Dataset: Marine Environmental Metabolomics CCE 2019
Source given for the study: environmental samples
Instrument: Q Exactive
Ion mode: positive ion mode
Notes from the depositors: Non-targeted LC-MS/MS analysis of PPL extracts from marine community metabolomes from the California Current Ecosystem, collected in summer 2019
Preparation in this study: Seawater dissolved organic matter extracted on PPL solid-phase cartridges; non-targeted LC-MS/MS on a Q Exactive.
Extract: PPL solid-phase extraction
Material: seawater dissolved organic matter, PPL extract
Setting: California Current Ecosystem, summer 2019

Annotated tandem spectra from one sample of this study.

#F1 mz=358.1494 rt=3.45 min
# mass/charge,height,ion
161.096,103,
173.096,129,C12H13O+
187.112,129,C13H15O+
189.091,160,C12H13O2+
191.107,103,C12H15O2+
203.106,132,C13H15O2+
205.122,119,C13H17O2+
215.107,152,C14H15O2+
217.086,167,C13H13O3+
231.102,326,C14H15O3+
233.118,172,C14H17O3+
235.097,143,C13H15O4+
249.112,220,C14H17O4+
259.097,296,C15H15O4+ (loss of CH9NO4)
259.133,140,
263.092,148,C14H15O5+ (loss of C2H9NO3)
277.107,544,C15H17O5+ (loss of CH7NO3)
281.103,102,C14H17O6+ (loss of C2H7NO2)
287.092,167,C16H15O5+ (loss of H9NO3)
287.128,113,
295.118,468,C15H19O6+ (loss of CH5NO2)
305.102,581,C16H17O6+ (loss of 2 H2O + NH3)
305.139,231,
323.077,105,
323.113,999,C16H19O7+ (loss of H2O + NH3)
323.150,249,
340.138,118,
341.123,603,
Call: Ion C16H24NO8+, likely [M+NH4]+ of C16H20O8; structure open. Confidence 0.96.

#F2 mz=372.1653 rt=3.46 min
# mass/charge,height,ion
103.039,340,C4H7O3+
189.091,164,C12H13O2+
203.107,207,C13H15O2+
217.087,180,
227.107,168,C15H15O2+
229.122,150,C15H17O2+
231.102,221,C14H15O3+
245.081,170,C14H13O4+
245.117,288,C15H17O3+
259.097,151,C15H15O4+
263.091,168,C14H15O5+
263.128,175,C15H19O4+
273.077,169,C15H13O5+ (loss of C2H13NO3)
273.113,383,C16H17O4+ (loss of CH9NO4)
277.108,161,C15H17O5+ (loss of C2H9NO3)
291.087,325,C15H15O6+ (loss of C2H11NO2)
291.123,546,C16H19O5+ (loss of CH7NO3)
301.108,290,C17H17O5+ (loss of H9NO3)
308.115,145,C15H18NO6+ (loss of C2H8O2)
309.097,367,C15H17O7+ (loss of C2H9NO)
309.134,340,C16H21O6+ (loss of CH5NO2)
319.082,230,
319.118,732,C17H19O6+ (loss of 2 H2O + NH3)
337.092,542,
337.129,999,C17H21O7+ (loss of H2O + NH3)
354.114,195,
355.102,314,
355.140,554,C17H23O8+ (loss of NH3)
Call: Ion C17H26NO8+, likely [M+NH4]+ of C17H22O8; structure open. Confidence 0.97.

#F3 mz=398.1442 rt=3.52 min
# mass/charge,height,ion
215.107,208,C14H15O2+
227.107,257,C15H15O2+
229.086,182,C14H13O3+
229.122,184,
243.102,221,C15H15O3+
257.117,196,C16H17O3+
271.097,307,C16H15O4+
271.133,239,C17H19O3+
273.113,253,C16H17O4+
289.107,344,C16H17O5+
299.092,311,C17H15O5+ (loss of CH9NO4)
299.128,420,
316.121,185,
317.102,583,C17H17O6+ (loss of CH7NO3)
317.139,499,
327.123,270,
334.131,237,
335.114,610,C17H19O7+ (loss of CH5NO2)
335.150,228,
345.097,472,C18H17O7+ (loss of 2 H2O + NH3)
345.134,708,
362.125,311,C18H20NO7+ (loss of 2 H2O)
363.108,999,C18H19O8+ (loss of H2O + NH3)
363.146,833,
380.130,468,
381.119,744,C18H21O9+ (loss of NH3)
381.157,627,
398.145,266,precursor
Call: Ion formula C18H24NO9+; adduct and structure open. Confidence 0.95.

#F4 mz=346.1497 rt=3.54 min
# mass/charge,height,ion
102.055,141,
159.080,109,C11H11O+
161.096,116,
163.075,112,C10H11O2+
177.091,199,C11H13O2+
187.108,326,
191.070,118,
191.107,168,C12H15O2+
201.091,166,C13H13O2+
203.106,156,C13H15O2+
205.086,198,C12H13O3+
219.102,300,C13H15O3+
221.117,151,C13H17O3+
223.096,129,C12H15O4+
229.086,127,C14H13O3+
233.081,126,C13H13O4+
237.113,267,C13H17O4+
247.097,384,C14H15O4+ (loss of CH9NO4)
251.092,186,C13H15O5+ (loss of C2H9NO3)
265.107,652,C14H17O5+ (loss of CH7NO3)
269.102,138,C13H17O6+ (loss of C2H7NO2)
275.092,203,C15H15O5+ (loss of H9NO3)
283.118,503,C14H19O6+ (loss of CH5NO2)
293.103,631,C15H17O6+ (loss of 2 H2O + NH3)
293.139,195,
311.113,999,C15H19O7+ (loss of H2O + NH3)
311.149,164,
329.123,391,
Call: Ion formula C15H24NO8+; adduct and structure open. Confidence 1.00.

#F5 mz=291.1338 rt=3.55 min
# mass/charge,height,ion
84.081,71,C5H10N+
93.070,32,C7H9+
122.060,27,C7H8NO+
124.076,46,C7H10NO+
132.084,146,
133.102,29,
134.060,30,C8H8NO+
136.076,50,C8H10NO+
157.101,26,
174.092,34,C11H12NO+
185.096,29,C13H13O+
199.111,28,
202.123,34,C13H16NO+ (loss of C2H3NO3)
227.108,30,
228.102,42,C14H14NO2+ (loss of CH5NO2)
231.113,42,C13H15N2O2+ (loss of C2H4O2)
245.090,26,
245.131,135,
246.112,107,C14H16NO3+ (loss of CH3NO)
247.181,27,
259.108,60,C14H15N2O3+ (loss of CH4O)
259.144,40,
263.139,52,C14H19N2O3+ (loss of CO)
273.087,89,
273.123,221,C15H17N2O3+ (loss of H2O)
273.159,43,
274.107,89,C15H16NO4+ (loss of NH3)
291.134,999,precursor
Call: Ion formula C15H19N2O4+; adduct and structure open. This ion alone may not settle the call. Confidence 0.97.

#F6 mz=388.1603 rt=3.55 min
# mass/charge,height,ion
89.060,999,C4H9O2+
133.086,694,
177.112,202,C8H17O4+
215.107,63,C14H15O2+
217.122,53,C14H17O2+
219.102,62,C13H15O3+
243.102,81,C15H15O3+
245.117,65,C15H17O3+
247.096,84,C14H15O4+
261.112,127,
271.096,69,
275.091,58,
279.122,71,
289.107,176,
289.142,55,
293.101,69,
307.081,79,
307.117,241,
317.101,127,
317.138,64,
325.127,145,
335.075,56,
335.112,237,
335.149,71,
353.085,87,
353.122,340,
371.132,128,
371.227,247,
Call: Ion C17H26NO9+, likely [M+NH4]+ of C17H22O9; structure open. Confidence 1.00.

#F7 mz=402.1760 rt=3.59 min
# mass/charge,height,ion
89.060,302,C4H9O2+
103.039,412,C4H7O3+
201.091,235,C13H13O2+
203.107,232,C13H15O2+
229.087,227,
247.096,229,
257.117,320,C16H17O3+
261.112,281,C15H17O4+
275.092,355,C15H15O5+
275.128,332,C16H19O4+
277.107,221,C15H17O5+
285.112,320,C17H17O4+
289.107,231,C16H17O5+
293.102,281,C15H17O6+
303.086,413,C16H15O6+ (loss of C2H13NO3)
303.123,679,C17H19O5+ (loss of CH9NO4)
321.097,729,C16H17O7+ (loss of C2H11NO2)
321.134,730,C17H21O6+ (loss of CH7NO3)
331.080,220,
331.118,501,C18H19O6+ (loss of H9NO3)
339.107,554,C16H19O8+ (loss of C2H9NO)
339.144,364,C17H23O7+ (loss of CH5NO2)
349.091,629,
349.129,993,C18H21O7+ (loss of 2 H2O + NH3)
367.101,903,
367.140,999,C18H23O8+ (loss of H2O + NH3)
385.112,353,
385.150,399,C18H25O9+ (loss of NH3)
Call: Ion C18H28NO9+, likely [M+NH4]+ of C18H24O9; structure open. Confidence 0.98.

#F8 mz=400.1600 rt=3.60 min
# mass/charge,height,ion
213.091,143,C14H13O2+
227.107,172,C15H15O2+
229.123,204,C15H17O2+
231.101,184,C14H15O3+
245.118,177,C15H17O3+
255.101,215,
257.118,171,C16H17O3+
259.097,189,C15H15O4+
273.113,365,C16H17O4+
277.108,147,C15H17O5+
283.097,164,C17H15O4+
291.123,199,C16H19O5+
301.108,465,C17H17O5+ (loss of CH9NO4)
301.144,202,
303.123,137,C17H19O5+ (loss of CH7NO4)
305.103,191,C16H17O6+ (loss of C2H9NO3)
319.118,681,C17H19O6+ (loss of CH7NO3)
319.154,146,
329.102,226,C18H17O6+ (loss of H9NO3)
329.139,186,
337.129,518,C17H21O7+ (loss of CH5NO2)
347.113,654,C18H19O7+ (loss of 2 H2O + NH3)
347.151,262,
365.086,171,
365.124,999,C18H21O8+ (loss of H2O + NH3)
365.161,232,
383.133,599,C18H23O9+ (loss of NH3)
400.155,158,
Call: Ion C18H26NO9+, likely [M+NH4]+ of C18H22O9; structure open. Confidence 0.98.

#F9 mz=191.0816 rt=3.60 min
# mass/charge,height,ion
147.055,766,C8H7N2O+ (loss of C2H4O)
173.071,152,C10H9N2O+ (loss of H2O)
191.082,999,precursor
Call: Ion formula C10H11N2O2+; adduct and structure open. Confidence 0.99.
Possible structures for C10H10N2O2 [M+H]+ (probability): 3-(2-Hydroxyethyl)quinazolin-4(3H)-one, O=c1c2ccccc2ncn1CCO (22%) | none of these (78%)

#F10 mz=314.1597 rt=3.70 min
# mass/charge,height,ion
75.045,142,C3H7O2+
84.045,288,C4H6NO+
93.070,710,C7H9+
102.055,185,C4H8NO2+
111.081,108,C7H11O+
121.101,535,
130.050,434,C5H8NO3+
148.061,999,C5H10NO4+
149.096,103,C10H13O+
191.106,77,C12H15O2+
205.086,82,C12H13O3+
215.107,77,C14H15O2+ (loss of CH9NO4)
233.081,99,C13H13O4+ (loss of C2H11NO2)
233.118,138,C14H17O3+ (loss of CH7NO3)
236.092,76,C12H14NO4+ (loss of C3H10O2)
250.109,132,C13H16NO4+ (loss of C2H8O2)
251.091,136,C13H15O5+ (loss of C2H9NO)
251.128,90,C14H19O4+ (loss of CH5NO2)
261.113,141,C15H17O4+ (loss of 2 H2O + NH3)
268.118,112,C13H18NO5+ (loss of C2H6O)
278.077,105,
278.105,92,
279.087,148,
279.123,294,C15H19O5+ (loss of H2O + NH3)
296.114,207,
296.150,89,C15H22NO5+ (loss of H2O)
297.097,156,
297.134,278,C15H21O6+ (loss of NH3)
Call: Ion formula C15H24NO6+; adduct and structure open. Likely class: Carboxylic acids and derivatives. Confidence 1.00.

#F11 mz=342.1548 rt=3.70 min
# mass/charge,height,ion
86.097,181,
116.071,196,
117.055,235,C5H9O3+
173.096,147,C12H13O+
187.112,140,C13H15O+
189.091,153,C12H13O2+
201.091,150,C13H13O2+
215.107,285,C14H15O2+
217.123,193,C14H17O2+
219.101,173,C13H15O3+
233.117,227,C14H17O3+
243.102,261,C15H15O3+ (loss of CH9NO4)
247.097,165,C14H15O4+ (loss of C2H9NO3)
261.113,561,C15H17O4+ (loss of CH7NO3)
271.097,155,C16H15O4+ (loss of H9NO3)
278.105,167,
279.087,199,C14H15O6+ (loss of C2H9NO)
279.123,438,C15H19O5+ (loss of CH5NO2)
289.108,466,C16H17O5+ (loss of 2 H2O + NH3)
289.143,149,
306.099,188,
306.136,163,
307.082,261,
307.118,999,C16H19O6+ (loss of H2O + NH3)
324.109,295,
324.145,293,C16H22NO6+ (loss of H2O)
325.092,189,
325.130,841,C16H21O7+ (loss of NH3)
Call: Ion formula C16H24NO7+; adduct and structure open. Confidence 1.00.

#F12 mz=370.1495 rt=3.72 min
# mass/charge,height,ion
173.096,137,C12H13O+
199.112,148,C14H15O+
201.091,145,C13H13O2+
203.107,136,C13H15O2+
215.107,252,C14H15O2+
217.122,140,C14H17O2+
229.087,172,C14H13O3+
243.102,263,C15H15O3+
245.117,156,C15H17O3+
247.096,194,C14H15O4+
261.113,276,C15H17O4+
271.097,278,C16H15O4+ (loss of CH9NO4)
271.133,236,
275.092,142,C15H15O5+ (loss of C2H9NO3)
289.108,556,C16H17O5+ (loss of CH7NO3)
289.144,253,
299.129,142,
306.136,138,
307.119,492,C16H19O6+ (loss of CH5NO2)
317.103,432,C17H17O6+ (loss of 2 H2O + NH3)
317.139,320,
334.131,149,
335.113,999,C17H19O7+ (loss of H2O + NH3)
335.150,470,
352.141,346,C17H22NO7+ (loss of H2O)
353.124,754,C17H21O8+ (loss of NH3)
353.161,287,
370.148,224,precursor
Call: Ion formula C17H24NO8+; adduct and structure open. Confidence 0.99.

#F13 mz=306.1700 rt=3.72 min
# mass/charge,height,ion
86.061,12,C4H8NO+
96.081,149,C6H10N+
119.086,22,C9H11+
143.086,16,C11H11+
173.060,26,C11H9O2+
177.091,18,C11H13O2+
191.070,16,C11H11O3+
200.143,12,C14H18N+
205.086,40,C12H13O3+
207.101,11,C12H15O3+ (loss of C5H9NO)
210.128,11,C15H16N+ (loss of C2H8O4)
214.086,30,
228.105,11,
228.138,104,C15H18NO+ (loss of C2H6O3)
238.123,11,C16H16NO+ (loss of CH8O3)
243.086,13,
253.107,13,
256.133,145,C16H18NO2+ (loss of CH6O2)
260.129,11,C15H18NO3+ (loss of C2H6O)
260.165,60,C16H22NO2+ (loss of CH2O2)
270.149,11,C17H20NO2+ (loss of 2 H2O)
271.117,13,
273.136,15,
274.144,248,C16H20NO3+ (loss of CH4O)
288.089,10,
288.125,21,
288.159,196,C17H22NO3+ (loss of H2O)
306.170,999,precursor
Call: Ion C17H24NO4+, likely [M+H]+ of C17H23NO4; structure open. Confidence 0.89.

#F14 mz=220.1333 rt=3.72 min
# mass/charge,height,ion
117.070,119,C9H9+
143.086,42,C11H11+ (loss of C2H7NO2)
160.112,999,C11H14N+ (loss of C2H4O2)
220.133,769,precursor
Call: Ion formula C13H18NO2+; adduct and structure open. Confidence 0.99.
Possible structures for C13H17NO2 [M+H]+ (probability): methyl (2S,5R)-5-benzylpyrrolidine-2-carboxylate, COC(=O)C1CCC(Cc2ccccc2)N1 (30%) | methyl 6-phenylpiperidine-2-carboxylate, COC(=O)C1CCCC(c2ccccc2)N1 (3%) | none of these (67%)

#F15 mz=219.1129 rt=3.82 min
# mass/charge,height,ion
132.081,59,C9H10N+ (loss of C3H5NO2)
159.092,676,C10H11N2+ (loss of C2H4O2)
160.076,999,C10H10NO+ (loss of C2H5NO)
177.102,378,C10H13N2O+ (loss of C2H2O)
201.103,207,C12H13N2O+ (loss of H2O)
219.114,360,precursor
Call: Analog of C5:0 Serotonin (CCCCC(=O)NCCc1c[nH]c2ccc(O)cc12); mass difference -42.0470, -C3H6. (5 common, 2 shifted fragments) Likely C12H14N2O2, observed as [M+H]+. The link is tentative.

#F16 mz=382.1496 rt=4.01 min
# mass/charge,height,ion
227.107,221,C15H15O2+
229.123,229,C15H17O2+
255.102,260,C16H15O3+
255.138,205,C17H19O2+
257.117,257,C16H17O3+
272.131,189,
273.113,350,C16H17O4+
276.124,219,C15H18NO4+
283.102,250,
283.128,244,
301.108,599,C17H17O5+ (loss of CH7NO3)
301.144,499,
304.119,257,C16H18NO5+ (loss of C2H6O3)
311.128,225,
318.136,419,
319.119,643,C17H19O6+ (loss of CH5NO2)
319.155,271,
329.103,400,C18H17O6+ (loss of 2 H2O + NH3)
329.139,569,
336.146,316,
346.131,340,
347.113,999,C18H19O7+ (loss of H2O + NH3)
347.150,785,
364.141,913,C18H22NO7+ (loss of H2O)
364.177,279,
365.125,987,C18H21O8+ (loss of NH3)
365.161,734,
382.149,908,precursor
Call: Ion formula C18H24NO8+; adduct and structure open. Confidence 1.00.

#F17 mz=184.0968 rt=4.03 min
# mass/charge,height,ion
96.081,50,C6H10N+ (loss of C3H4O3)
110.061,92,C6H8NO+ (loss of C3H6O2)
124.076,999,C7H10NO+ (loss of C2H4O2)
125.060,41,C7H9O2+ (loss of C2H5NO)
138.038,41,
138.091,306,C8H12NO+ (loss of CH2O2)
142.087,45,C7H12NO2+ (loss of C2H2O)
166.033,43,
166.086,260,C9H12NO2+ (loss of H2O)
166.123,226,
184.097,555,precursor
Call: Ion formula C9H14NO3+; adduct and structure open. Confidence 1.00.

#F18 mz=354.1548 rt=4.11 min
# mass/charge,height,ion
157.101,148,
173.096,154,C12H13O+
199.112,170,C14H15O+
203.107,172,C13H15O2+
213.091,153,C14H13O2+
227.107,200,C15H15O2+
229.122,191,C15H17O2+
231.101,233,C14H15O3+
245.117,290,C15H17O3+
255.101,220,C16H15O3+ (loss of CH9NO4)
272.132,158,
273.113,524,C16H17O4+ (loss of CH7NO3)
273.149,188,
276.124,149,C15H18NO4+ (loss of C2H6O3)
290.141,253,
291.123,447,C16H19O5+ (loss of CH5NO2)
294.134,166,C15H20NO5+ (loss of C2H4O2)
301.108,383,C17H17O5+ (loss of 2 H2O + NH3)
301.144,290,
308.152,175,
318.136,230,
319.118,886,C17H19O6+ (loss of H2O + NH3)
319.155,423,
336.109,263,
336.145,639,C17H22NO6+ (loss of H2O)
337.129,999,C17H21O7+ (loss of NH3)
337.166,364,
354.155,565,precursor
Call: Ion formula C17H24NO7+; adduct and structure open. Confidence 1.00.

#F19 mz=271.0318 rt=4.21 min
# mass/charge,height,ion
92.050,104,C6H6N+ from *c1ccc(N)cc1
108.045,336,C6H6NO+
109.065,45,C7H9O+
110.061,53,C6H8NO+
119.086,52,
123.081,48,
147.080,43,
151.075,51,
156.011,999,C6H6NO2S+ from *S(=O)(=O)c1ccc(N)cc1
161.096,51,
163.112,55,
165.091,65,
175.076,44,
179.106,64,
189.091,54,
193.086,84,
207.102,112,
225.112,73,
235.097,69,
242.105,58,
253.106,81,
254.139,59,
271.033,118,precursor
Call: [M+H]+ of C9H10N4O2S2: sulfamethizole, Cc1nnc(NS(=O)(=O)c2ccc(N)cc2)s1. Likely class: Benzene and substituted derivatives. Confidence 0.94.
Possible structures for C9H10N4O2S2 [M+H]+ (probability): sulfamethizole, Cc1nnc(NS(=O)(=O)c2ccc(N)cc2)s1 (94%) | none of these (6%)

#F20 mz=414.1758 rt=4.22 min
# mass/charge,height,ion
215.107,156,C14H15O2+
227.107,181,C15H15O2+
241.122,171,C16H17O2+
245.117,152,C15H17O3+
255.102,158,C16H15O3+
259.097,150,
269.118,194,C17H17O3+
271.133,160,C17H19O3+
273.113,259,C16H17O4+
287.128,331,C17H19O4+
297.113,216,C18H17O4+
301.108,153,C17H17O5+
305.138,180,C17H21O5+
315.123,523,C18H19O5+ (loss of CH9NO4)
315.159,155,
319.118,230,C17H19O6+ (loss of C2H9NO3)
333.097,219,C17H17O7+ (loss of C2H11NO2)
333.134,675,C18H21O6+ (loss of CH7NO3)
337.129,175,C17H21O7+ (loss of C2H7NO2)
343.118,297,C19H19O6+ (loss of H9NO3)
343.155,170,
351.107,186,
351.144,425,C18H23O7+ (loss of CH5NO2)
361.128,630,C19H21O7+ (loss of 2 H2O + NH3)
361.166,225,
379.101,248,
379.139,999,C19H23O8+ (loss of H2O + NH3)
397.150,500,C19H25O9+ (loss of NH3)
Call: Ion C19H28NO9+, likely [M+NH4]+ of C19H24O9; structure open. Confidence 0.99.

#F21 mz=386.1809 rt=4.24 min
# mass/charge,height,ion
189.091,136,C12H13O2+
203.107,153,C13H15O2+
215.107,145,
217.087,144,
217.122,156,C14H17O2+
231.102,180,
241.122,186,C16H17O2+
245.117,220,C15H17O3+
259.097,170,C15H15O4+
259.133,236,C16H19O3+
269.117,171,C17H17O3+
273.112,193,C16H17O4+
277.107,184,C15H17O5+
277.144,178,C16H21O4+
287.092,213,C16H15O5+ (loss of C2H13NO3)
287.128,476,C17H19O4+ (loss of CH9NO4)
291.123,216,C16H19O5+ (loss of C2H9NO3)
305.102,328,C16H17O6+ (loss of C2H11NO2)
305.138,613,C17H21O5+ (loss of CH7NO3)
315.123,329,C18H19O5+ (loss of H9NO3)
323.112,395,C16H19O7+ (loss of C2H9NO)
323.149,321,C17H23O6+ (loss of CH5NO2)
333.096,281,
333.133,686,C18H21O6+ (loss of 2 H2O + NH3)
351.107,590,
351.144,999,C18H23O7+ (loss of H2O + NH3)
369.117,288,
369.155,508,C18H25O8+ (loss of NH3)
Call: Ion C18H28NO8+, likely [M+NH4]+ of C18H24O8; structure open. Confidence 0.99.

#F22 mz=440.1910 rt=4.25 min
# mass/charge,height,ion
227.107,201,C15H15O2+
253.123,231,
267.103,187,
269.117,229,
285.112,195,
295.133,287,C19H19O3+
299.128,282,C18H19O4+
313.107,275,C18H17O5+
313.144,442,C19H21O4+
315.123,208,C18H19O5+
323.128,255,C20H19O4+
331.117,274,C18H19O6+
331.154,201,C19H23O5+
341.101,299,
341.139,575,C20H21O5+ (loss of CH9NO4)
345.134,220,C19H21O6+ (loss of C2H9NO3)
359.112,515,C19H19O7+ (loss of C2H11NO2)
359.150,708,C20H23O6+ (loss of CH7NO3)
369.134,361,C21H21O6+ (loss of H9NO3)
377.123,552,C19H21O8+ (loss of C2H9NO)
377.161,361,C20H25O7+ (loss of CH5NO2)
387.105,437,
387.144,718,C21H23O7+ (loss of 2 H2O + NH3)
404.130,195,
405.117,779,
405.156,999,C21H25O8+ (loss of H2O + NH3)
423.126,426,
423.175,638,
Call: Ion C21H30NO9+, likely [M+NH4]+ of C21H26O9; structure open. Confidence 0.92.
